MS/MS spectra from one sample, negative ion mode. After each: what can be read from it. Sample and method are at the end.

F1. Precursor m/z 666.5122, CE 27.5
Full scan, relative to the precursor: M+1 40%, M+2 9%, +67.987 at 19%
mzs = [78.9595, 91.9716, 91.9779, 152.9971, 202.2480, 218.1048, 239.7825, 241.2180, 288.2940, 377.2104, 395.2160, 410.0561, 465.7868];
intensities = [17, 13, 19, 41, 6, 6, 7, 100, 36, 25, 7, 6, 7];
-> Unknown. It comes off at 14.3 min.

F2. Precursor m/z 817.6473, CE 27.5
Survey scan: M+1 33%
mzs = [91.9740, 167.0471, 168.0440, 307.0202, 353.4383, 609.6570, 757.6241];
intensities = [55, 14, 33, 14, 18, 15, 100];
assignment = ["", "", "C4H11NO4P-", "", "", "C41H85O2-", "C43H86N2O6P- (loss of C2H4O2)"]
-> SM 39:1;O2, C44H89N2O6P, [M+HCOO]-; sphingomyelin by its class-specific fragments. Only the total of carbons and double bonds is known. It comes off at 14.4 min.

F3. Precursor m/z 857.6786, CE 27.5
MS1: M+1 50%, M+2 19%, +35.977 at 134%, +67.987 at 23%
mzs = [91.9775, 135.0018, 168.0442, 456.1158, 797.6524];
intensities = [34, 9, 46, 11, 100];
assignment = ["", "", "C4H11NO4P-", "", "C46H90N2O6P- (loss of C2H4O2)"]
-> Fragments are those of a sphingomyelin. Mass fits SM 42:2;O2, C47H93N2O6P, as [M+HCOO]-. It comes off at 14.5 min.

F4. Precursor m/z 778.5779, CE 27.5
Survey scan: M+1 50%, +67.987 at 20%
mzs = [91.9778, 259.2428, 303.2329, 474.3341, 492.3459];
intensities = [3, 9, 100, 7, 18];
assignment = ["", "C19H31-", "C20H31O2-", "C25H49NO5P-", "C25H51NO6P-"]
-> Ion C45H81NO7P-, likely [M-H]- of C45H82NO7P; structure open. Class: Glycerophospholipids. It comes off at 14.7 min.

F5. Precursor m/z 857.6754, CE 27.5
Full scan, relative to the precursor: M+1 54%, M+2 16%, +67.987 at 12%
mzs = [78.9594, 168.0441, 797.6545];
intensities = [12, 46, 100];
assignment = ["O3P-", "C4H11NO4P-", "C46H90N2O6P- (loss of C2H4O2)"]
-> sphingomyelin; SM 42:2;O2; C47H93N2O6P; [M+HCOO]-. Sum composition; the individual chains are not resolved. It comes off at 14.9 min.

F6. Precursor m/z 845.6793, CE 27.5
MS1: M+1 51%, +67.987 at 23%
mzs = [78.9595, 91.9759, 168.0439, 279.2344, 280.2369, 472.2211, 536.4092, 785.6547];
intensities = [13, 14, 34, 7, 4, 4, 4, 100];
assignment = ["O3P-", "", "C4H11NO4P-", "C18H31O2-", "", "", "", "C45H90N2O6P- (loss of C2H4O2)"]
-> Fragments are those of a sphingomyelin. Mass fits SM 41:1;O2, C46H93N2O6P, as [M+HCOO]-. Sum composition; the individual chains are not resolved. It comes off at 15.8 min.

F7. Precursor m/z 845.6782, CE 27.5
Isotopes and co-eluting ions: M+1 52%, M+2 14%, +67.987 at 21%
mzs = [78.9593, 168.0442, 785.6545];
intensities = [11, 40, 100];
assignment = ["O3P-", "C4H11NO4P-", "C45H90N2O6P- (loss of C2H4O2)"]
-> [M+HCOO]- of SM 41:1;O2, C46H93N2O6P (rule-based lipid annotation). It comes off at 16.1 min.

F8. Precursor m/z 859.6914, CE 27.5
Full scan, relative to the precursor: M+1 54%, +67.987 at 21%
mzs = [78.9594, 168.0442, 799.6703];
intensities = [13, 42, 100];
assignment = ["O3P-", "C4H11NO4P-", "C46H92N2O6P- (loss of C2H4O2)"]
-> sphingomyelin; SM 42:1;O2; C47H95N2O6P; [M+HCOO]-. Only the total of carbons and double bonds is known. It comes off at 16.8 min.

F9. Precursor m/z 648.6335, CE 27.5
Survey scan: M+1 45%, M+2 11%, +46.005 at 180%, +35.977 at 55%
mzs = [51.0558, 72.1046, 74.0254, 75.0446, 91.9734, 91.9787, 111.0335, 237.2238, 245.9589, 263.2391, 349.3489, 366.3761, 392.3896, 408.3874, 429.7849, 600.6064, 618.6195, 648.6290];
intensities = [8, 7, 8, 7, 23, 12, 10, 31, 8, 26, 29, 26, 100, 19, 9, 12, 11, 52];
assignment = ["", "", "", "", "", "", "", "C16H29O-", "", "C18H31O-", "C24H45O-", "C24H48NO-", "C26H50NO-", "C26H50NO2-", "", "C41H78NO- (loss of CH4O2)", "", "C42H82NO3- (precursor)"]
-> Tentative: Cer 42:1;O2 (C42H83NO3, [M-H]-). Sum composition; the individual chains are not resolved. It comes off at 17.7 min.

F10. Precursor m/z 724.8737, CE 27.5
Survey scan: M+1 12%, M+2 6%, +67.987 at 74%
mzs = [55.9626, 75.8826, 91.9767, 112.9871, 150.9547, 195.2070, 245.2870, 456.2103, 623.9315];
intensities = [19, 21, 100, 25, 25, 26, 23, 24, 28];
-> Not annotated. It comes off at 17.9 min.

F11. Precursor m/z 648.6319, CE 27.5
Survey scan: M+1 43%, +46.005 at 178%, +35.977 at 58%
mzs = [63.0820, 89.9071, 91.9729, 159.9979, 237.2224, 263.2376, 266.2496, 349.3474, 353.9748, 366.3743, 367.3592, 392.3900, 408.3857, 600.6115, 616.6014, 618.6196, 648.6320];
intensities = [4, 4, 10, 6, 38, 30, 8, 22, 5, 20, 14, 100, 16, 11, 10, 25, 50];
assignment = ["", "", "", "", "C16H29O-", "C18H31O-", "C17H32NO-", "C24H45O-", "", "C24H48NO-", "C24H47O2-", "C26H50NO-", "C26H50NO2-", "", "C41H78NO2- (loss of CH4O)", "", "C42H82NO3- (precursor)"]
-> Level 3: C42H83NO3 | [M-H]- | Cer 42:1;O2 or isomer. Sum composition; the individual chains are not resolved. It comes off at 18.1 min.

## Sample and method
Species: Mus musculus
Instrument: Thermo Q Exactive Orbitrap
Medium: control diet
Treatment: vehicle
Material: blood plasma
Run details: diet: ctrl; chromatography: Reversed phase; Thermo Acclaim C30 (150 x 2.1mm,3um); sample source: Plasma
Data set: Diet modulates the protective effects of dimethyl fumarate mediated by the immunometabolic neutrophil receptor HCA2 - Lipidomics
